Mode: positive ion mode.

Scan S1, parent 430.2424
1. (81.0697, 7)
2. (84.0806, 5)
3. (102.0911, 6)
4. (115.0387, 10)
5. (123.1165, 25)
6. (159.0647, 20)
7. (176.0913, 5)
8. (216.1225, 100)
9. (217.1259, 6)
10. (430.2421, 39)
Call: Composition C21H36NO8+; not identified further. Likely class: Carboxylic acids and derivatives. (p = 0.99). Retention 3.4 min.
Peak formulas, by exact mass: 430.2421 = precursor; 216.1225 = C10H18NO4+; 176.0913 = C7H14NO4+; 159.0647 = C7H11O4+; 123.1165 = C9H15+; 115.0387 = C5H7O3+; 102.0911 = C5H12NO+; 84.0806 = C5H10N+; 81.0697 = C6H9+

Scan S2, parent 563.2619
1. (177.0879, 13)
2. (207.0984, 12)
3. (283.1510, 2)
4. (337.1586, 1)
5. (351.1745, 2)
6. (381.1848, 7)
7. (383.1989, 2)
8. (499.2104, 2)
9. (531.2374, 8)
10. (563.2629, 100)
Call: Unknown. Retention 3.4 min.

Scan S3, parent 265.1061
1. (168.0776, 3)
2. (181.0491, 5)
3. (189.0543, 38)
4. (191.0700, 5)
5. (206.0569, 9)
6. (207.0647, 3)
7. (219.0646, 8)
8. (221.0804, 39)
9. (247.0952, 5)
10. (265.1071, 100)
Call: Composition C14H17O5+; not identified further. (p = 1.00). Retention 3.4 min.
Peak formulas, by exact mass: 265.1071 = precursor; 247.0952 = C14H15O4+; 221.0804 = C12H13O4+; 219.0646 = C12H11O4+; 207.0647 = C11H11O4+; 206.0569 = C11H10O4+•; 191.0700 = C11H11O3+; 189.0543 = C11H9O3+; 181.0491 = C9H9O4+

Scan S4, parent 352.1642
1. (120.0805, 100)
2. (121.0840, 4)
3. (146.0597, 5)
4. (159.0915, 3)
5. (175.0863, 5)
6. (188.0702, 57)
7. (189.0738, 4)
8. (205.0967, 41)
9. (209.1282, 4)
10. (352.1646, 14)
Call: [M+H]+ of H-phe-trp-oh (C20H21N3O3); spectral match. NC(Cc1ccccc1)C(=O)NC(Cc1c[nH]c2ccccc12)C(=O)O. Class: Organic acids and derivatives / Carboxylic acids and derivatives. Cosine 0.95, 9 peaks. Retention 3.4 min.
Peak formulas, by exact mass: 352.1646 = precursor; 205.0967 = C11H13N2O2+ (piece *NC(Cc1c[nH]c2ccccc12)C(=O)O); 188.0702 = C11H10NO2+ (piece *C(Cc1c[nH]c2ccccc12)C(=O)O); 175.0863 = C10H11N2O+; 159.0915 = C10H11N2+ tryptophan immonium; 146.0597 = C9H8NO+; 120.0805 = C8H10N+ phenylalanine immonium

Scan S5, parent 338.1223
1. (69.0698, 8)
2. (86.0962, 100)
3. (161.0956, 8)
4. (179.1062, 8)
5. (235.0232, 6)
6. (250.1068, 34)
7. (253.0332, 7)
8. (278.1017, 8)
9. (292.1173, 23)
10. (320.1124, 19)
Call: Best ion formula, uncertain: C16H20NO7+. (p = 0.63). Retention 3.4 min.
Peak formulas, by exact mass: 320.1124 = C16H18NO6+; 292.1173 = C15H18NO5+; 278.1017 = C14H16NO5+; 253.0332 = C11H9O7+; 250.1068 = C13H16NO4+; 235.0232 = C11H7O6+; 179.1062 = C11H15O2+; 161.0956 = C11H13O+; 86.0962 = C5H12N+; 69.0698 = C5H9+

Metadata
Organism: Alternaria
MS platform: Q Exactive
Run details: extract: ethyl acetate; method: C18 reverse phase, positive ESI, Q Exactive; material: fungal culture extract; time: 3 weeks
Study: Chemical and Genetic Fungal Diversity
Keywords: LCMS, ALTERNARIA
